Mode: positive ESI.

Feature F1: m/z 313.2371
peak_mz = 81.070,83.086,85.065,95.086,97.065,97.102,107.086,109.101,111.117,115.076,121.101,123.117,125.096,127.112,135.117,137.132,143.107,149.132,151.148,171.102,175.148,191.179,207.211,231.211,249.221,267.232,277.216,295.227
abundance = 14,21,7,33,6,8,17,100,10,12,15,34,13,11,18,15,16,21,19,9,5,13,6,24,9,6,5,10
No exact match. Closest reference: Nephrosteranic acid, CCCCCCCCCCCC1OC(=O)C(C)C1C(=O)O ([M+H]+ 299.2217), shifted by +14.0157 (+CH2). Formula C18H32O4, [M+H]+. The scaffold is a hypothesis. tR 9.6 min.
Peaks: 81.070: C6H9+; 83.086: C6H11+; 95.086: C7H11+; 97.065: C6H9O+; 97.102: C7H13+; 107.086: C8H11+; 109.101: C8H13+; 111.117: C8H15+; 121.101: C9H13+; 123.117: C9H15+; 125.096: C8H13O+; 135.117: C10H15+; 137.132: C10H17+; 149.132: C11H17+; 151.148: C11H19+; 191.179: C14H23+; 207.211: C15H27+; 231.211: C17H27+ (loss of CH6O4); 249.221: C17H29O+ (loss of CH2O2 + H2O); 277.216: C18H29O2+ (loss of 2 H2O); 295.227: C18H31O3+ (loss of H2O)

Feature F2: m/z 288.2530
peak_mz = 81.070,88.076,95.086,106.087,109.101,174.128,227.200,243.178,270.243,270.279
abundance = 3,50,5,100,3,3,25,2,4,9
Lauryl diethanolamide, C16H33NO3, [M+H]+, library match (level 2). SMILES CCCCCCCCCCCC(=O)N(CCO)CCO Branching and double-bond position are not determined by this spectrum. tR 9.7 min.
Peaks: 81.070: C6H9+; 88.076: C4H10NO+; 95.086: C7H11+; 106.087: C4H12NO2+; 109.101: C8H13+; 227.200: C14H27O2+ (loss of C2H7NO); 270.243: C16H32NO2+ (loss of H2O)

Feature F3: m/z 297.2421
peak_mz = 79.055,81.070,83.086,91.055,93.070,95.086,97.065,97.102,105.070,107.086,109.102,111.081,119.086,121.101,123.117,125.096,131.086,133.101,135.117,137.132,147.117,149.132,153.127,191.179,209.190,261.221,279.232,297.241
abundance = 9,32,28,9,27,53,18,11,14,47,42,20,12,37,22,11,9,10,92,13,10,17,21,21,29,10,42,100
Not annotated. tR 9.7 min.

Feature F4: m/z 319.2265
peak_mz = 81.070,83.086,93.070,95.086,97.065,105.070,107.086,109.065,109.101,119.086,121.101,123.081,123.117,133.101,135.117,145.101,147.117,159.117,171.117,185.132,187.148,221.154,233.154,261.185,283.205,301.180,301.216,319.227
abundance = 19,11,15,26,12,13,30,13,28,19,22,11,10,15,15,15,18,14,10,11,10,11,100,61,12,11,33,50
Composition C20H31O3+; not identified further. Estimated probability 1.00. tR 9.9 min.
Peaks: 81.070: C6H9+; 83.086: C6H11+; 93.070: C7H9+; 95.086: C7H11+; 97.065: C6H9O+; 105.070: C8H9+; 107.086: C8H11+; 109.065: C7H9O+; 109.101: C8H13+; 119.086: C9H11+; 121.101: C9H13+; 123.081: C8H11O+; 123.117: C9H15+; 133.101: C10H13+; 135.117: C10H15+; 145.101: C11H13+; 147.117: C11H15+; 159.117: C12H15+; 171.117: C13H15+; 185.132: C14H17+; 187.148: C14H19+; 221.154: C14H21O2+ (loss of C6H10O); 233.154: C15H21O2+ (loss of C5H10O); 261.185: C17H25O2+ (loss of C3H6O); 283.205: C20H27O+ (loss of 2 H2O); 301.216: C20H29O2+ (loss of H2O); 319.227: C20H31O3+ (precursor)

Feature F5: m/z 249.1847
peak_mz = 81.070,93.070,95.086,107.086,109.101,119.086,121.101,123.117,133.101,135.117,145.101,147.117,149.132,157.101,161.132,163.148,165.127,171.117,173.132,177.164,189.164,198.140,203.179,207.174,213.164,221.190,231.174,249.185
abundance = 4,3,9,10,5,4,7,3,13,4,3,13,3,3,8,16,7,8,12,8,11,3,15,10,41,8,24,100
Composition C16H25O2+; not identified further. Estimated probability 1.00. tR 9.9 min.
Peaks: 81.070: C6H9+; 93.070: C7H9+; 95.086: C7H11+; 107.086: C8H11+; 109.101: C8H13+; 119.086: C9H11+; 121.101: C9H13+; 123.117: C9H15+; 133.101: C10H13+; 135.117: C10H15+; 145.101: C11H13+; 147.117: C11H15+; 149.132: C11H17+; 161.132: C12H17+ (loss of C4H8O2); 163.148: C12H19+ (loss of C4H6O2); 165.127: C11H17O+ (loss of C5H8O); 171.117: C13H15+ (loss of C3H10O2); 173.132: C13H17+ (loss of C3H8O2); 177.164: C13H21+ (loss of C3H4O2); 189.164: C14H21+ (loss of C2H4O2); 203.179: C15H23+ (loss of CH2O2); 207.174: C14H23O+ (loss of C2H2O); 213.164: C16H21+ (loss of 2 H2O); 221.190: C15H25O+ (loss of CO); 231.174: C16H23O+ (loss of H2O); 249.185: C16H25O2+ (precursor)

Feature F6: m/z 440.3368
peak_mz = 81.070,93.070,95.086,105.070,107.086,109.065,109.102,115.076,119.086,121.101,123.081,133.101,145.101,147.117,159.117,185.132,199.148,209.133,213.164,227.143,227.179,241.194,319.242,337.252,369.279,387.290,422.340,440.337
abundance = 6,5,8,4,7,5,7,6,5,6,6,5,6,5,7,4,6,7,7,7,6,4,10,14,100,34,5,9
Level 3: C25H42O5 | [M+NH4]+ | Cholic Acid, Methyl Ester or isomer | COC(=O)CCC(C)C1CCC2C3C(O)CC4CC(O)CCC4(C)C3CC(O)C12C. tR 9.9 min.
Peaks: 115.076: C6H11O2+; 159.117: C12H15+; 199.148: C15H19+; 209.133: C16H17+; 213.164: C16H21+; 337.252: C24H33O+; 369.279: C25H37O2+ (loss of H9NO3); 387.290: C25H39O3+ (loss of 2 H2O + NH3); 440.337: C25H46NO5+ (precursor)

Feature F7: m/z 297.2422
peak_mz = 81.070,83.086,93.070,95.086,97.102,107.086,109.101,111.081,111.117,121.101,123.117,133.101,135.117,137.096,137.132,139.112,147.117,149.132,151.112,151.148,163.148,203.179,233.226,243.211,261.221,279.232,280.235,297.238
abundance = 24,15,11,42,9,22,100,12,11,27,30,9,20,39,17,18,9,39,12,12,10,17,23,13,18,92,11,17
Ion C18H33O3+, likely [M+H]+ of C18H32O3; structure open. Estimated probability 0.75. tR 10.2 min.
Peaks: 81.070: C6H9+; 83.086: C6H11+; 93.070: C7H9+; 95.086: C7H11+; 97.102: C7H13+; 107.086: C8H11+; 109.101: C8H13+; 111.081: C7H11O+; 111.117: C8H15+; 121.101: C9H13+; 123.117: C9H15+; 133.101: C10H13+; 135.117: C10H15+; 137.096: C9H13O+; 137.132: C10H17+; 139.112: C9H15O+; 147.117: C11H15+; 149.132: C11H17+; 151.112: C10H15O+; 151.148: C11H19+; 163.148: C12H19+; 203.179: C15H23+ (loss of C3H10O3); 233.226: C17H29+ (loss of CH2O2 + H2O); 243.211: C18H27+ (loss of 3 H2O); 261.221: C18H29O+ (loss of 2 H2O); 279.232: C18H31O2+ (loss of H2O)

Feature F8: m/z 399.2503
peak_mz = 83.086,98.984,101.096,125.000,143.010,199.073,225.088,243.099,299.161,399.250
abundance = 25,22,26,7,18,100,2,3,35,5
Tri(butoxyethyl)phosphate, CCCCOCCOP(=O)(OCCOCCCC)OCCOCCCC; C18H39O7P, [M+H]+. No standard was run. Likely class: Organic phosphoric acids and derivatives. Estimated probability 0.90. tR 10.4 min.
Peaks: 83.086: C6H11+; 98.984: H4O4P+; 101.096: C6H13O+ (piece *CCOCCCC); 125.000: C2H6O4P+; 143.010: C2H8O5P+; 199.073: C6H16O5P+; 299.161: C12H28O6P+ (piece *OP(=O)(OCCOCCCC)OCCOCCCC); 399.250: C18H40O7P+ (precursor)
Candidates for C18H39O7P [M+H]+, with the chance of each: Tri(butoxyethyl)phosphate, CCCCOCCOP(=O)(OCCOCCCC)OCCOCCCC: 90%; none of these: 10%

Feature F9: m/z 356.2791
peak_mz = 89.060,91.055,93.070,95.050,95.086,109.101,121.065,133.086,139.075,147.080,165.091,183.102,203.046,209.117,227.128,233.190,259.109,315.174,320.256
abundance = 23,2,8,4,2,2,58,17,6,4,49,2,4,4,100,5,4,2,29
Composition C20H38NO4+; not identified further. Estimated probability 1.00. tR 10.4 min.
Peaks: 93.070: C7H9+; 121.065: C8H9O+; 139.075: C8H11O2+; 147.080: C10H11O+; 165.091: C10H13O2+; 227.128: C12H19O4+

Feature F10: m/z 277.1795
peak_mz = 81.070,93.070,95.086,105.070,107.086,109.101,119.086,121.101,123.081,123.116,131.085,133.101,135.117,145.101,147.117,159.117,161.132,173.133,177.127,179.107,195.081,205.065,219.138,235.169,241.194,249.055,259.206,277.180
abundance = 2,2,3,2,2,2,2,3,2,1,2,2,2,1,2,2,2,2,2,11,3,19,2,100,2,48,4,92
Composition C17H25O3+; not identified further. Estimated probability 1.00. tR 10.4 min.
Peaks: 179.107: C11H15O2+ (loss of C6H10O); 235.169: C15H23O2+ (loss of C2H2O); 277.180: C17H25O3+ (precursor)

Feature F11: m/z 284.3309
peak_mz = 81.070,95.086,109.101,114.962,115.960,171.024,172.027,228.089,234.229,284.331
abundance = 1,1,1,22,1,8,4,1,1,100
Unassigned. tR 10.5 min.

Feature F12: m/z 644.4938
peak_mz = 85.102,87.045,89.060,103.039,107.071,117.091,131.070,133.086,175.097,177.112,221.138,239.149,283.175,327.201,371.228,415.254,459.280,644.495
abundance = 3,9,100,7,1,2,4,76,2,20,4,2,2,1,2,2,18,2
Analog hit: Polidocanol | CCCCCCCCCCCCOCCOCCOCCOCCOCCOCCOCCOCCOCCO | [M+NH4]+ | delta +44.0262 | +C2H4O. Formula C32H66O11, [M+NH4]+. Treat the relationship as a lead only. tR 10.5 min.
Peaks: 85.102: C6H13+; 87.045: C4H7O2+; 89.060: C4H9O2+; 107.071: C4H11O3+; 117.091: C6H13O2+; 131.070: C6H11O3+; 133.086: C6H13O3+; 175.097: C8H15O4+; 177.112: C8H17O4+; 221.138: C10H21O5+; 239.149: C10H23O6+; 283.175: C12H27O7+; 371.228: C16H35O9+; 415.254: C18H39O10+; 459.280: C20H43O11+; 644.495: C32H70NO11+ (precursor)

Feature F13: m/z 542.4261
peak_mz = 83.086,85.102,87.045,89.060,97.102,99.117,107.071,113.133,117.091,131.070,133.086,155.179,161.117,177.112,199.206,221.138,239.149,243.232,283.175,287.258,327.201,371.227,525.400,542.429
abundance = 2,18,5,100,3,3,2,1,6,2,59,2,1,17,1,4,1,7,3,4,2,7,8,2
Level 3: related to the [M+NH4]+ ion of Polidocanol, CCCCCCCCCCCCOCCOCCOCCOCCOCCOCCOCCOCCOCCO, with -C3H6O (-58.0419 Da). Likely C27H56O9, observed as [M+NH4]+. Treat the relationship as a lead only. tR 10.6 min.
Peaks: 83.086: C6H11+; 85.102: C6H13+; 87.045: C4H7O2+; 89.060: C4H9O2+; 97.102: C7H13+; 99.117: C7H15+; 107.071: C4H11O3+; 113.133: C8H17+; 117.091: C6H13O2+; 131.070: C6H11O3+; 133.086: C6H13O3+; 155.179: C11H23+; 161.117: C8H17O3+; 177.112: C8H17O4+; 199.206: C13H27O+; 221.138: C10H21O5+; 239.149: C10H23O6+; 243.232: C15H31O2+; 283.175: C12H27O7+; 327.201: C14H31O8+; 371.227: C16H35O9+; 525.400: C27H57O9+ (loss of NH3); 542.429: C27H60NO9+ (precursor)

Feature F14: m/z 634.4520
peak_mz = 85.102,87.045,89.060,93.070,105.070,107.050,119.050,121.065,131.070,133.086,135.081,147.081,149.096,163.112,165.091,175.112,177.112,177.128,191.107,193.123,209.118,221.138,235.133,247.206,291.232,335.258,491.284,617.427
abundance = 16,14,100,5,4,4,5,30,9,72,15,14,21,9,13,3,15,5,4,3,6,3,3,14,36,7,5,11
Putatively Nonoxynol-9 (C33H60O10, [M+NH4]+): CCCCCCCCCc1ccc(OCCOCCOCCOCCOCCOCCOCCOCCOCCO)cc1 Isomers are not excluded. tR 10.7 min.
Peaks: 85.102: C6H13+ (piece *CCCCCC); 87.045: C4H7O2+; 89.060: C4H9O2+ (piece *CCOCCO); 93.070: C7H9+; 119.050: C8H7O+; 121.065: C8H9O+; 131.070: C6H11O3+; 133.086: C6H13O3+ (piece *CCOCCOCCO); 135.081: C9H11O+; 147.081: C10H11O+; 149.096: C10H13O+; 163.112: C11H15O+; 165.091: C10H13O2+; 177.112: C8H17O4+ (piece *CCOCCOCCOCCO); 191.107: C12H15O2+; 193.123: C12H17O2+; 209.118: C12H17O3+; 221.138: C10H21O5+ (piece *CCOCCOCCOCCOCCO); 247.206: C17H27O+ (piece *CCOc1ccc(CCCCCCCCC)cc1); 291.232: C19H31O2+ (piece *CCOCCOc1ccc(CCCCCCCCC)cc1); 335.258: C21H35O3+ (piece *CCOCCOCCOc1ccc(CCCCCCCCC)cc1); 617.427: C33H61O10+ (loss of NH3)

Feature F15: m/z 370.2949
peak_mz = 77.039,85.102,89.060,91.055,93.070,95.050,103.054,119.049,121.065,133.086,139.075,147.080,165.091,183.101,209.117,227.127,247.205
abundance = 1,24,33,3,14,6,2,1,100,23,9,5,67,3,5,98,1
Ion C21H40NO4+, likely [M+NH4]+ of C21H36O4; structure open. Likely class: Phenol ethers. Estimated probability 0.99. tR 10.7 min.
Peaks: 85.102: C6H13+; 93.070: C7H9+; 95.050: C6H7O+; 121.065: C8H9O+; 139.075: C8H11O2+; 147.080: C10H11O+; 165.091: C10H13O2+; 227.127: C12H19O4+
Candidates for C21H36O4 [M+NH4]+, with the chance of each: CCCCCCC(C)(C)c1ccc(OCCOCCOCCO)cc1: 29%; none of these: 71%

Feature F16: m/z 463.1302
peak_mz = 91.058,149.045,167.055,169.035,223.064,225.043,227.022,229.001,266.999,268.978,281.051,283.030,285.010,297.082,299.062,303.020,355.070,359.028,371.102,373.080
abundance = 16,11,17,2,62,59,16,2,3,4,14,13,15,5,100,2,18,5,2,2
Level 2: C23H25F3N2O5S | [M+H-2H2O]+ | CC1CN(c2ccc(OC(F)(F)F)cc2)CC(C)N1S(=O)(=O)c1cccc2c1CC(C(=O)O)C2 Regioisomers cannot be ruled out by MS2. tR 10.9 min.
Peaks: 91.058: C4H11S+; 281.051: C16H11NO2S+•; 283.030: C15H9NO3S+•; 297.082: C20H10FN2+; 299.062: C16H13NO3S+•; 303.020: C15H6F3N2S+; 355.070: C19H10F3N2O2+; 373.080: C19H12F3N2O3+ (loss of C4H10S)

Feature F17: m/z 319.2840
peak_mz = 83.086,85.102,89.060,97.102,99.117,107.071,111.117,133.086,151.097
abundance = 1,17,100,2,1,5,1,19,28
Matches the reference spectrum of Triethylene Glycol Monododecyl Ether. Formula C18H38O4, ion [M+H]+, structure CCCCCCCCCCCCOCCOCCOCCO. Chain isomers are possible. tR 10.9 min.
Peaks: 85.102: C6H13+; 97.102: C7H13+; 99.117: C7H15+; 107.071: C4H11O3+; 111.117: C8H15+; 151.097: C6H15O4+

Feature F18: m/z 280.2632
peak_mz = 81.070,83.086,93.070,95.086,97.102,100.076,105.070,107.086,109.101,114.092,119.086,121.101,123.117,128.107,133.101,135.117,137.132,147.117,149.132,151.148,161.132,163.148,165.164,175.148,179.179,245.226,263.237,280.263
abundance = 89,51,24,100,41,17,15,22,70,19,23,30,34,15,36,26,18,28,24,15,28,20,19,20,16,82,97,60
Composition C18H34NO+; not identified further. Estimated probability 0.99. tR 10.9 min.
Peaks: 81.070: C6H9+; 83.086: C6H11+; 93.070: C7H9+; 95.086: C7H11+; 97.102: C7H13+; 100.076: C5H10NO+; 105.070: C8H9+; 107.086: C8H11+; 109.101: C8H13+; 114.092: C6H12NO+; 119.086: C9H11+; 121.101: C9H13+; 123.117: C9H15+; 128.107: C7H14NO+; 133.101: C10H13+; 135.117: C10H15+; 137.132: C10H17+; 147.117: C11H15+; 149.132: C11H17+; 151.148: C11H19+; 163.148: C12H19+; 165.164: C12H21+; 179.179: C13H23+; 245.226: C18H29+ (loss of H2O + NH3); 263.237: C18H31O+ (loss of NH3); 280.263: C18H34NO+ (precursor)

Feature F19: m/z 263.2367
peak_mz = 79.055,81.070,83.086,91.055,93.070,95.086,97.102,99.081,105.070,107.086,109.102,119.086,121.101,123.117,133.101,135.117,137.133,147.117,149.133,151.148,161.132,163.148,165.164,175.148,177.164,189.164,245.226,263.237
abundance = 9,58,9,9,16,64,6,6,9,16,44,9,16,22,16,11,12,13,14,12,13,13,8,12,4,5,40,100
Composition C18H31O+; not identified further. Estimated probability 1.00. tR 10.9 min.
Peaks: 79.055: C6H7+; 81.070: C6H9+; 83.086: C6H11+; 91.055: C7H7+; 93.070: C7H9+; 95.086: C7H11+; 97.102: C7H13+; 99.081: C6H11O+; 105.070: C8H9+; 107.086: C8H11+; 109.102: C8H13+; 119.086: C9H11+; 121.101: C9H13+; 123.117: C9H15+; 133.101: C10H13+; 135.117: C10H15+; 137.133: C10H17+; 147.117: C11H15+; 149.133: C11H17+; 151.148: C11H19+; 161.132: C12H17+; 163.148: C12H19+; 165.164: C12H21+ (loss of C6H10O); 175.148: C13H19+ (loss of C5H12O); 177.164: C13H21+ (loss of C5H10O); 189.164: C14H21+ (loss of C4H10O); 245.226: C18H29+ (loss of H2O); 263.237: C18H31O+ (precursor)

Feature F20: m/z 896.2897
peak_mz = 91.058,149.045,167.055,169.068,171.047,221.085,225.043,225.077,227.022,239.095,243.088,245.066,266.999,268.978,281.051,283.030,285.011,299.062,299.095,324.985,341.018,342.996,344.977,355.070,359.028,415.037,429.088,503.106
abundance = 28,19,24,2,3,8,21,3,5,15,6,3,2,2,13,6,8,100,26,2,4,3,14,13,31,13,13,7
No confident match or formula. tR 11.0 min.

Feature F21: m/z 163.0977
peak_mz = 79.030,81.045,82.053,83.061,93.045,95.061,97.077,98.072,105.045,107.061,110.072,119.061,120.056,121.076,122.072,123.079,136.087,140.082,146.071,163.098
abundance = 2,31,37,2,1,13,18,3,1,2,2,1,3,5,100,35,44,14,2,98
Composition C8H11N4+; not identified further. Estimated probability 1.00. tR 11.3 min.
Peaks: 81.045: C4H5N2+ (loss of C4H6N2); 95.061: C5H7N2+ (loss of C3H4N2); 97.077: C5H9N2+ (loss of C3H2N2); 121.076: C7H9N2+ (loss of CH2N2); 122.072: C6H8N3+ (loss of C2H3N); 123.079: C6H9N3+•; 136.087: C7H10N3+ (loss of HCN); 163.098: C8H11N4+ (precursor)

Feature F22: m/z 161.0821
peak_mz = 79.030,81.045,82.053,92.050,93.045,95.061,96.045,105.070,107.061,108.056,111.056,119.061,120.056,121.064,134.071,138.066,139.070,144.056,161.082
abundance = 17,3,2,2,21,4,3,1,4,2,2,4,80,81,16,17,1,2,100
Composition C8H9N4+; not identified further. Estimated probability 1.00. tR 11.4 min.
Peaks: 79.030: C4H3N2+ (loss of C4H6N2); 93.045: C5H5N2+ (loss of C3H4N2); 95.061: C5H7N2+ (loss of C3H2N2); 107.061: C6H7N2+ (loss of C2H2N2); 119.061: C7H7N2+ (loss of CH2N2); 120.056: C6H6N3+ (loss of C2H3N); 121.064: C6H7N3+•; 134.071: C7H8N3+ (loss of HCN); 161.082: C8H9N4+ (precursor)

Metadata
Source given for the study: environmental samples
Acquired on: Q Exactive
Preparation in this study: Seawater (400 mL) solid phase extraction on PPL cartridges, eluted with 100% methanol; reverse phase C18 LC-MS/MS on Q Exactive.
Extract: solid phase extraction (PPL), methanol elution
Material: seawater dissolved organic matter
Depth (m): 10
Method: C18 reverse phase, Q Exactive
Setting: reef
Dataset: DOM samples from Aruba 2019
Repository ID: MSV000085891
